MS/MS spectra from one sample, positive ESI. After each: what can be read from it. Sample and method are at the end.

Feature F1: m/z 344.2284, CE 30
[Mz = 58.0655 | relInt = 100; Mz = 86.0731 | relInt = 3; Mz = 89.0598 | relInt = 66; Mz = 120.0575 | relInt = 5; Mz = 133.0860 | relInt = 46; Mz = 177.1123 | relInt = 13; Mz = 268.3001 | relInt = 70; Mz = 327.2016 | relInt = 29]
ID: Ion formula C14H34NO8+; adduct and structure open. Retention time: 83 s.
Assigned peaks: 327.2016 = C14H31O8+ (NH3 lost); 177.1123 = C8H17O4+ (C6H17NO4 lost); 133.0860 = C6H13O3+; 89.0598 = C4H9O2+

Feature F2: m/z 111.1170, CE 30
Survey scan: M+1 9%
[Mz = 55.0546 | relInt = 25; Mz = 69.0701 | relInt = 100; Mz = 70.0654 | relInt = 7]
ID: Ion formula C8H15+; adduct and structure open. Retention time: 68 s.
Assigned peaks: 69.0701 = C5H9+ (C3H6 lost); 55.0546 = C4H7+ (C4H8 lost)

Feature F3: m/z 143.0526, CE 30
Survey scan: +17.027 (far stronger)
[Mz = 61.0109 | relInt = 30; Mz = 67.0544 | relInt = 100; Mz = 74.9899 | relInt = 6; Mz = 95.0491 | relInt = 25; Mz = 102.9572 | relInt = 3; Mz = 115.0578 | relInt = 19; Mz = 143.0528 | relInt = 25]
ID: Ion formula C7H11OS+; adduct and structure open. Retention time: 72 s.
Assigned peaks: 143.0528 = C7H11OS+ precursor; 115.0578 = C6H11S+ (CO lost); 95.0491 = C6H7O+ (CH4S lost); 74.9899 = C2H3OS+ (C5H8 lost); 67.0544 = C5H7+ (C2H4OS lost); 61.0109 = C2H5S+ (C5H6O lost)
Chance of each structure for C7H12O2S [M+H-H2O]+: S-methyl 1-hydroxycyclopentane-1-carbothioate, CSC(=O)C1(O)CCCC1: 0.13; other: 0.87

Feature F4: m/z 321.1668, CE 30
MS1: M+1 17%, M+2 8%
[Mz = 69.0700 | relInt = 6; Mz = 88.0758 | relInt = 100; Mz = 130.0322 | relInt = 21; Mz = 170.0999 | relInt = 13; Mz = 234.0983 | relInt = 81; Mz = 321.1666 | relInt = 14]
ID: Ion C14H29N2O2S2+, likely [M+H]+ of C14H28N2O2S2; structure open. Retention time: 72 s.
Assigned peaks: 321.1666 = C14H29N2O2S2+ precursor; 234.0983 = C10H20NOS2+ (C4H9NO lost); 170.0999 = C9H16NS+ (C5H13NO2S lost); 130.0322 = C5H8NOS+ (C9H21NOS lost); 88.0758 = C4H10NO+; 69.0700 = C5H9+

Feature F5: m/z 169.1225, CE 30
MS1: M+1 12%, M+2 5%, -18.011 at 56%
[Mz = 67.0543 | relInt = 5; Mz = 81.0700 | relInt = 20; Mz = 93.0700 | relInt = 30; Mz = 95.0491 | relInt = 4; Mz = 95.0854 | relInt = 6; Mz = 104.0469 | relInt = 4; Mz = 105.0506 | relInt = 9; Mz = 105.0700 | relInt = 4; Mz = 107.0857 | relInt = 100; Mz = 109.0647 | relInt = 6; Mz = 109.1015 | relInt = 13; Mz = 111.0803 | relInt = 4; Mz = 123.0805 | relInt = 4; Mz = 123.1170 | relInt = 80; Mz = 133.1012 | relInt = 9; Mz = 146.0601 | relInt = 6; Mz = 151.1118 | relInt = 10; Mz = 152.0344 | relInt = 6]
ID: Ion C10H17O2+, likely [M+H]+ of C10H16O2; structure open. Retention time: 73 s.
Assigned peaks: 151.1118 = C10H15O+ (H2O lost); 133.1012 = C10H13+ (2 H2O lost); 123.1170 = C9H15+ (CH2O2 lost); 123.0805 = C8H11O+ (C2H6O lost); 109.1015 = C8H13+ (C2H4O2 lost); 109.0647 = C7H9O+ (C3H8O lost); 107.0857 = C8H11+ (C2H6O2 lost); 95.0854 = C7H11+ (C3H6O2 lost); 93.0700 = C7H9+ (C3H8O2 lost); 81.0700 = C6H9+ (C4H8O2 lost); 67.0543 = C5H7+ (C5H10O2 lost)

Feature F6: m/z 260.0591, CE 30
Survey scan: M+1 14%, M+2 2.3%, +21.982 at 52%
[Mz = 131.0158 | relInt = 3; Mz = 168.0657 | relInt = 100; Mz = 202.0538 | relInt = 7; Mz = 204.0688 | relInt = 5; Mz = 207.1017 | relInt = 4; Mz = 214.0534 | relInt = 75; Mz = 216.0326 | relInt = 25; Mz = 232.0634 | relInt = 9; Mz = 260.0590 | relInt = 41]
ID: Ion formula C10H14NO5S+; adduct and structure open. Retention time: 70 s.
Assigned peaks: 260.0590 = C10H14NO5S+ precursor; 232.0634 = C9H14NO4S+ (CO lost); 216.0326 = C8H10NO4S+ (C2H4O lost); 214.0534 = C9H12NO3S+ (CH2O2 lost); 204.0688 = C8H14NO3S+ (C2O2 lost); 202.0538 = C8H12NO3S+ (C2H2O2 lost); 168.0657 = C8H10NO3+ (C2H4O2S lost)

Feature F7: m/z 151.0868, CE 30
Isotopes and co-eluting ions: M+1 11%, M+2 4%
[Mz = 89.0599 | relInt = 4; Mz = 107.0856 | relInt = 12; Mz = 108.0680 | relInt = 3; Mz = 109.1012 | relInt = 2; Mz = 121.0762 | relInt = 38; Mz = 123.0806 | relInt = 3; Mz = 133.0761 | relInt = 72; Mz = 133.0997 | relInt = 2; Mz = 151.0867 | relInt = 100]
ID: Ion formula C8H11N2O+; adduct and structure open. Retention time: 68 s.
Assigned peaks: 151.0867 = C8H11N2O+ precursor; 133.0761 = C8H9N2+ (H2O lost); 121.0762 = C7H9N2+ (CH2O lost)

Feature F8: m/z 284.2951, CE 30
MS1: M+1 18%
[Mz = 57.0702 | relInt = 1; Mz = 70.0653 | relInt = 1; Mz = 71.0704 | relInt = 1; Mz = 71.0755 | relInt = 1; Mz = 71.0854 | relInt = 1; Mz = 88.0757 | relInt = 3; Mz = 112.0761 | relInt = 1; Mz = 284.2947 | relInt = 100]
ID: Ion C18H38NO+, likely [M+H]+ of C18H37NO; structure open. Retention time: 86 s.
Assigned peaks: 284.2947 = C18H38NO+ precursor; 88.0757 = C4H10NO+ (C14H28 lost); 71.0854 = C5H11+; 70.0653 = C4H8N+; 57.0702 = C4H9+
Chance of each structure for C18H37NO [M+H]+: 4-tetradecylmorpholine, CCCCCCCCCCCCCCN1CCOCC1: 0.43; other: 0.57

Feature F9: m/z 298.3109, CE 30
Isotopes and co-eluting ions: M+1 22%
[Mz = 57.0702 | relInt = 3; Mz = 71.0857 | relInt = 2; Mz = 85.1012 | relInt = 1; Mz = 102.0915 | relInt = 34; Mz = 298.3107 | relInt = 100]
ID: Ion C19H40NO+, likely [M+H]+ of C19H39NO; structure open. Retention time: 86 s.
Assigned peaks: 298.3107 = C19H40NO+ precursor; 102.0915 = C5H12NO+ (C14H28 lost); 71.0857 = C5H11+; 57.0702 = C4H9+
Chance of each structure for C19H39NO [M+H]+: 3-methyl-N-tetradecylbutanamide, CCCCCCCCCCCCCCNC(=O)CC(C)C: 0.48; N-tetradecylpentanamide, CCCCCCCCCCCCCCNC(=O)CCCC: 0.04; other: 0.48

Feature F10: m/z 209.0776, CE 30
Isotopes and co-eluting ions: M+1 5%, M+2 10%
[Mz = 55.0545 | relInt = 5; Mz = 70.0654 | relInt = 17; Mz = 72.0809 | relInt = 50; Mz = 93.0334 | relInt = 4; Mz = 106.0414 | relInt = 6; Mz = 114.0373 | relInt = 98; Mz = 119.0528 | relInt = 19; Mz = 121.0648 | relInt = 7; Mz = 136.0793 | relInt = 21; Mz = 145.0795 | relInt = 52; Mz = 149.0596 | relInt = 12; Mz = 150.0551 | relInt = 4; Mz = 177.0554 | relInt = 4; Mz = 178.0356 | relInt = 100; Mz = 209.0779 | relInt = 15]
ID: Ion C7H17N2OS2+, likely [M+H]+ of C7H16N2OS2; structure open. Retention time: 87 s.
Assigned peaks: 209.0779 = C7H17N2OS2+ precursor; 178.0356 = C6H12NOS2+ (CH5N lost); 145.0795 = C6H13N2S+ (CH4OS lost); 136.0793 = C5H14NOS+ (C2H3NS lost); 119.0528 = C5H11OS+ (C2H6N2S lost); 114.0373 = C5H8NS+ (C2H9NOS lost); 93.0334 = C6H5O+ (CH12N2S2 lost); 72.0809 = C4H10N+ (C3H7NOS2 lost); 70.0654 = C4H8N+ (C3H9NOS2 lost); 55.0545 = C4H7+ (C3H10N2OS2 lost)

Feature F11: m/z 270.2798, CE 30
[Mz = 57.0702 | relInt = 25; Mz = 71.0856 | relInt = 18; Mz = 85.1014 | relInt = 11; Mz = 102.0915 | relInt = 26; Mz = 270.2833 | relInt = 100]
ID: Ion formula C17H36NO+; adduct and structure open. May be an in-source fragment. Retention time: 88 s.
Assigned peaks: 102.0915 = C5H12NO+ (C12H24 lost); 85.1014 = C6H13+ (C11H23NO lost); 71.0856 = C5H11+ (C12H25NO lost); 57.0702 = C4H9+

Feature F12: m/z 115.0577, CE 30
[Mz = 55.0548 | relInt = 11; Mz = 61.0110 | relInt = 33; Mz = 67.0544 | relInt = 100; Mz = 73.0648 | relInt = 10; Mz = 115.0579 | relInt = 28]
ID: Ion formula C6H11S+; adduct and structure open. Retention time: 72 s.
Assigned peaks: 115.0579 = C6H11S+ precursor; 67.0544 = C5H7+ (CH4S lost); 61.0110 = C2H5S+ (C4H6 lost); 55.0548 = C4H7+ (C2H4S lost)

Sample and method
Source: Arabidopsis thaliana
Mass spectrometer: Thermo Q Exactive HF hybrid Orbitrap
Sample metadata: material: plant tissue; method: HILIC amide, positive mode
Study: Arabidopsis Nit1 knockout metabolomics
Accession: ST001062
